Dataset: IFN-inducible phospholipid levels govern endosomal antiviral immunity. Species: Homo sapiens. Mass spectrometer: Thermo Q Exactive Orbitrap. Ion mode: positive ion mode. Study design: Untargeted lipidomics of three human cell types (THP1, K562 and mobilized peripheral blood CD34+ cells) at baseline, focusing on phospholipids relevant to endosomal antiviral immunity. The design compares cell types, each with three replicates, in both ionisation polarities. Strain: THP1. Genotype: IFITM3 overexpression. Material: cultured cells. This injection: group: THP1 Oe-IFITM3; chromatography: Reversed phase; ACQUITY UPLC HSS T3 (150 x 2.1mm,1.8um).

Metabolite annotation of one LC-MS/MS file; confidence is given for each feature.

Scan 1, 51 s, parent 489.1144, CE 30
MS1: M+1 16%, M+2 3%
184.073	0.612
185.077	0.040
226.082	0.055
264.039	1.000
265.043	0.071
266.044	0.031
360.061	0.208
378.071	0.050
Putatively Citicoline (C14H26N4O11P2, [M+H]+): OC1C(COP(=O)(O)OP(=O)([O-])OCC[N+](C)(C)C)OC(n2ccc(N)nc2=O)C1O.
Fragment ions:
- m/z 360.061 C12H15N3O8P+

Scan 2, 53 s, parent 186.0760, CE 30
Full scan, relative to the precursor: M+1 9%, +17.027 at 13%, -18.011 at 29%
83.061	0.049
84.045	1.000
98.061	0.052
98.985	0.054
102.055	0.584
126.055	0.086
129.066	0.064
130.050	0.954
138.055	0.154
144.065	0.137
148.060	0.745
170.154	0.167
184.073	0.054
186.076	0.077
The ion is C8H12NO4+. Class: Carboxylic acids and derivatives.
Fragment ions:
- m/z 84.045 C4H6NO+
- m/z 98.061 C5H8NO+ (loss of C3H4O3)
- m/z 102.055 C4H8NO2+ (loss of C4H4O2)
- m/z 126.055 C6H8NO2+ (loss of C2H4O2)
- m/z 130.050 C5H8NO3+ (loss of C3H4O)
- m/z 138.055 C7H8NO2+ (loss of CH4O2)
- m/z 144.065 C6H10NO3+ (loss of C2H2O)
- m/z 148.060 C5H10NO4+ (loss of C3H2)
- m/z 186.076 precursor

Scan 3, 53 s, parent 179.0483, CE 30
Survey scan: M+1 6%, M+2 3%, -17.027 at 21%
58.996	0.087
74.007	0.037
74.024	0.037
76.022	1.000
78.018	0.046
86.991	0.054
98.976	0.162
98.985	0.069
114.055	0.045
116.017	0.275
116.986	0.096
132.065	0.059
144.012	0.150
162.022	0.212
[M+H]+ of C5H10N2O3S. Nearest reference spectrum Cys-gly, NC(CS)C(=O)NCC(=O)O; the fit is partial, so an isomer is as likely. Class: Organic acids and derivatives > Carboxylic acids and derivatives.
Fragment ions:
- m/z 58.996 C2H3S+
- m/z 76.022 C2H6NS+
- m/z 86.991 C3H3OS+ (loss of C2H8N2O2)
- m/z 116.017 C4H6NOS+ (loss of CH5NO2)
- m/z 144.012 C5H6NO2S+ (loss of H2O + NH3)
- m/z 162.022 C5H8NO3S+ (loss of NH3)

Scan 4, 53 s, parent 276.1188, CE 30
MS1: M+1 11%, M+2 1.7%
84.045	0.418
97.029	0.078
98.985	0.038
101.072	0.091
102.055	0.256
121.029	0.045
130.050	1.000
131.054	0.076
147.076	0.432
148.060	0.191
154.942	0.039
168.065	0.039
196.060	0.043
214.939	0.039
The ion is C10H18N3O6+. Class: Carboxylic acids and derivatives.
Fragment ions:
- m/z 84.045 C4H6NO+
- m/z 97.029 C5H5O2+
- m/z 101.072 C4H9N2O+
- m/z 102.055 C4H8NO2+
- m/z 121.029 C7H5O2+
- m/z 130.050 C5H8NO3+
- m/z 147.076 C5H11N2O3+
- m/z 148.060 C5H10NO4+
- m/z 196.060 C9H10NO4+ (loss of CH8N2O2)

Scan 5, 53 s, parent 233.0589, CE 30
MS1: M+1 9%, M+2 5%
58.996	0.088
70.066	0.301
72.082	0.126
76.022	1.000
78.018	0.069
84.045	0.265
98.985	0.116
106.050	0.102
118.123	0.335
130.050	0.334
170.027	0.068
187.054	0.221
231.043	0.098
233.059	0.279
The ion is C8H13N2O4S+. Class: Carboxylic acids and derivatives.
Fragment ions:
- m/z 58.996 C2H3S+
- m/z 70.066 C4H8N+
- m/z 72.082 C4H10N+
- m/z 76.022 C2H6NS+
- m/z 78.018 CH4NO3+
- m/z 84.045 C4H6NO+
- m/z 106.050 C3H8NO3+
- m/z 130.050 C5H8NO3+
- m/z 170.027 C7H8NO2S+ (loss of CH5NO2)
- m/z 187.054 C7H11N2O2S+ (loss of CH2O2)
- m/z 233.059 precursor
Chance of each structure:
- gamma-Glutamylcysteine, NC(CCC(=O)NC(CS)C(=O)O)C(=O)O as [M+H-H2O]+ 0.30
- PyroGlu-Cys, O=C1CCC(C(=O)NC(CS)C(=O)O)N1 as [M+H]+ 0.05
- something else 0.65

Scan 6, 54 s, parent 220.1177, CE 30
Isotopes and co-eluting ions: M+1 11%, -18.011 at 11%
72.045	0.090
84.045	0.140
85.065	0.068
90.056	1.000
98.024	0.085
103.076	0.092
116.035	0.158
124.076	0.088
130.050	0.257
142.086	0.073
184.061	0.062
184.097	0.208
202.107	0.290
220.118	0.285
[M+H]+ of pantothenic acid (C9H17NO5); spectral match. CC(C)(CO)C(O)C(=O)NCCC(=O)O.
Fragment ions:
- m/z 72.045 C3H6NO+
- m/z 85.065 C5H9O+
- m/z 90.056 C3H8NO2+
- m/z 98.024 C4H4NO2+
- m/z 103.076 C5H11O2+
- m/z 116.035 C4H6NO3+
- m/z 124.076 C7H10NO+ (loss of C2H8O4)
- m/z 142.086 C7H12NO2+ (loss of C2H6O3)
- m/z 184.097 C9H14NO3+ (loss of 2 H2O)
- m/z 202.107 C9H16NO4+ (loss of H2O)
- m/z 220.118 precursor

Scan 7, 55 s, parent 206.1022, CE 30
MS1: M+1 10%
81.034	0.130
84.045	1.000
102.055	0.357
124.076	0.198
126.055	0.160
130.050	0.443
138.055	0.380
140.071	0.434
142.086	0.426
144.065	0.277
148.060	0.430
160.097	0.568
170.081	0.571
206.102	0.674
The ion is C8H16NO5+.
Fragment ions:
- m/z 81.034 C5H5O+
- m/z 84.045 C4H6NO+
- m/z 102.055 C4H8NO2+
- m/z 124.076 C7H10NO+ (loss of CH6O4)
- m/z 126.055 C6H8NO2+ (loss of C2H8O3)
- m/z 130.050 C5H8NO3+ (loss of C3H8O2)
- m/z 138.055 C7H8NO2+ (loss of CH8O3)
- m/z 140.071 C7H10NO2+ (loss of CH6O3)
- m/z 142.086 C7H12NO2+ (loss of CH2O2 + H2O)
- m/z 144.065 C6H10NO3+ (loss of C2H6O2)
- m/z 148.060 C5H10NO4+ (loss of C3H6O)
- m/z 160.097 C7H14NO3+ (loss of CH2O2)
- m/z 170.081 C8H12NO3+ (loss of 2 H2O)
- m/z 206.102 precursor

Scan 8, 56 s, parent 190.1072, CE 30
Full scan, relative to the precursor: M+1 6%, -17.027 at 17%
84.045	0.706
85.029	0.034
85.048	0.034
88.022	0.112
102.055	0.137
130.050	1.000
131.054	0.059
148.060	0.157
The ion is C8H16NO4+. Class: Carboxylic acids and derivatives.
Fragment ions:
- m/z 84.045 C4H6NO+
- m/z 102.055 C4H8NO2+ (loss of C4H8O2)
- m/z 130.050 C5H8NO3+ (loss of C3H8O)
- m/z 148.060 C5H10NO4+ (loss of C3H6)

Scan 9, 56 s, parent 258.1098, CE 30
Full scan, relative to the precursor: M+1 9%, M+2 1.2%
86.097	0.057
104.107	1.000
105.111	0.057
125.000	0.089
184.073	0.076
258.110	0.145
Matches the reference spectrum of Glycero-3-phosphocholine. Formula C8H21NO6P, ion [M]+, structure C[N+](C)(C)CCOP(=O)(O)OCC(O)CO.
Fragment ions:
- m/z 86.097 C5H12N+
- m/z 104.107 C5H14NO+
- m/z 125.000 C2H6O4P+
- m/z 184.073 C5H15NO4P+ (loss of C3H6O2)
- m/z 258.110 precursor

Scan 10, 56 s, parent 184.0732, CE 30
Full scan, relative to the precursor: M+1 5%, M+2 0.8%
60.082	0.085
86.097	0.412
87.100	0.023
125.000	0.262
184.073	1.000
The ion is C5H15NO4P+. May be an in-source fragment.
Fragment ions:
- m/z 60.082 C3H10N+
- m/z 86.097 C5H12N+ (loss of H3PO4)
- m/z 125.000 C2H6O4P+ (loss of C3H9N)
- m/z 184.073 precursor

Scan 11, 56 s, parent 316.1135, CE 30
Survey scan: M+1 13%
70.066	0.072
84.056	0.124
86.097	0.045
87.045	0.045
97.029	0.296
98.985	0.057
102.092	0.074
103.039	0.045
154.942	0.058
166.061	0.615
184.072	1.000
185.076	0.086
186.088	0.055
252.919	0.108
C12H18N3O7+ fits the precursor and fragments; [M+H]+ of C12H17N3O7. Structure not assigned.
Fragment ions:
- m/z 70.066 C4H8N+
- m/z 84.056 C3H6N3+
- m/z 86.097 C5H12N+
- m/z 87.045 C4H7O2+
- m/z 97.029 C5H5O2+
- m/z 102.092 C5H12NO+
- m/z 103.039 C4H7O3+
- m/z 166.061 C7H8N3O2+
- m/z 184.072 C7H10N3O3+
- m/z 186.088 C7H12N3O3+

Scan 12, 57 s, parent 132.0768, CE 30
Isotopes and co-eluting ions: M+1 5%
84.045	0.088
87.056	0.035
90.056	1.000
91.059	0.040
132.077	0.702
The ion is C4H10N3O2+. Class: Carboxylic acids and derivatives.
Fragment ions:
- m/z 90.056 C3H8NO2+ (loss of CH2N2)
- m/z 132.077 precursor
